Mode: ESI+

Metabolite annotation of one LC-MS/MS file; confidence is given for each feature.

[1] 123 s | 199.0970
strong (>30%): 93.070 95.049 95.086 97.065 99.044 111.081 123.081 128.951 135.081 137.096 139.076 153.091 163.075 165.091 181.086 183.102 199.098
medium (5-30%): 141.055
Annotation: Ion formula C10H15O4+; adduct and structure open. Confidence 0.99.
Peaks:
199.098 C10H15O4+ precursor
181.086 C10H13O3+
163.075 C10H11O2+
153.091 C9H13O2+
141.055 C7H9O3+
139.076 C8H11O2+
137.096 C9H13O+
135.081 C9H11O+
123.081 C8H11O+
111.081 C7H11O+
99.044 C5H7O2+
97.065 C6H9O+
95.086 C7H11+
95.049 C6H7O+
93.070 C7H9+

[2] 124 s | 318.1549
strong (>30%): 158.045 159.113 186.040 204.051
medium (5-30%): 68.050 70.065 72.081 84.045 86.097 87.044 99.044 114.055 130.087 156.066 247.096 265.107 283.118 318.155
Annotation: Ion formula C14H24NO7+; adduct and structure open. Confidence 0.95.
Peaks:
318.155 C14H24NO7+ precursor
283.118 C14H19O6+
265.107 C14H17O5+
247.096 C14H15O4+
204.051 C7H10NO6+
186.040 C7H8NO5+
158.045 C6H8NO4+
156.066 C7H10NO3+
130.087 C6H12NO2+
114.055 C5H8NO2+
99.044 C5H7O2+
87.044 C4H7O2+
86.097 C5H12N+
84.045 C4H6NO+
72.081 C4H10N+
70.065 C4H8N+
68.050 C4H6N+

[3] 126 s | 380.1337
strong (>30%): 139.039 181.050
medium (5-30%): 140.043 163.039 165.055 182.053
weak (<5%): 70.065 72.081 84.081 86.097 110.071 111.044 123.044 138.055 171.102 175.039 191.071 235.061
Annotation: Likely formula C18H18O8 ([M+NH4]+, ion C18H22NO8+). Confidence 0.98.
Peaks:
235.061 C12H11O5+
181.050 C9H9O4+
171.102 C9H15O3+
165.055 C9H9O3+
163.039 C9H7O3+
139.039 C7H7O3+

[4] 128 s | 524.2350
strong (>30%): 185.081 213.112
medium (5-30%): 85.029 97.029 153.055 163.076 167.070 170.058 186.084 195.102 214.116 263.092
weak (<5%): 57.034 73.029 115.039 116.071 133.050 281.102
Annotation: Likely formula C22H34O13 ([M+NH4]+, ion C22H38NO13+). Confidence 0.97.
Peaks:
263.092 C14H15O5+
213.112 C11H17O4+
195.102 C11H15O3+
185.081 C9H13O4+
167.070 C9H11O3+
163.076 C10H11O2+
153.055 C8H9O3+
97.029 C5H5O2+
85.029 C4H5O2+

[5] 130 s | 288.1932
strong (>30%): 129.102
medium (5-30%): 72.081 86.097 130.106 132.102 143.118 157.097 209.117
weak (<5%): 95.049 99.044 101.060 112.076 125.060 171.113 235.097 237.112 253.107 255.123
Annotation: Likely formula C13H25N3O4 ([M+H]+, ion C13H26N3O4+). Confidence 0.96.
Possible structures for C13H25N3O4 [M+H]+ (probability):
Gly-Val-Leu, CC(C)CC(NC(=O)C(NC(=O)CN)C(C)C)C(=O)O (0.32)
Gly-Val-Ile, CCC(C)C(NC(=O)C(NC(=O)CN)C(C)C)C(=O)O (0.07)
other (0.61)
Peaks:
209.117 C12H17O3+
171.113 C8H15N2O2+
157.097 C7H13N2O2+
143.118 C7H15N2O+
132.102 C6H14NO2+
129.102 C6H13N2O+
86.097 C5H12N+
72.081 C4H10N+

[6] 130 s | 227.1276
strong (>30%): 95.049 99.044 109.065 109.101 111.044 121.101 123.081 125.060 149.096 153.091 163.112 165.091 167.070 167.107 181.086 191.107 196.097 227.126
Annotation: Unassigned.

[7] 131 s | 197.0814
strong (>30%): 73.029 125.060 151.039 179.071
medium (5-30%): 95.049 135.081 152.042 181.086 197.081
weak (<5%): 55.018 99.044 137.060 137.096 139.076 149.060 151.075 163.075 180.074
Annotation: Ion formula C10H13O4+; adduct and structure open. Confidence 1.00.
Peaks:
197.081 C10H13O4+ precursor
179.071 C10H11O3+
151.075 C9H11O2+
151.039 C8H7O3+
135.081 C9H11O+
125.060 C7H9O2+
99.044 C5H7O2+
95.049 C6H7O+
73.029 C3H5O2+

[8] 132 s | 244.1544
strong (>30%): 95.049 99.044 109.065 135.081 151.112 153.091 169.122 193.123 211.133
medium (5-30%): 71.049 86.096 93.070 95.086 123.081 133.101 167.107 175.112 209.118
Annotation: Ion formula C12H22NO4+; adduct and structure open. Confidence 0.99.
Peaks:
209.118 C12H17O3+
169.122 C10H17O2+
167.107 C10H15O2+
153.091 C9H13O2+
151.112 C10H15O+
135.081 C9H11O+
133.101 C10H13+
123.081 C8H11O+
109.065 C7H9O+
99.044 C5H7O2+
95.086 C7H11+
95.049 C6H7O+
93.070 C7H9+
86.096 C5H12N+
71.049 C4H7O+
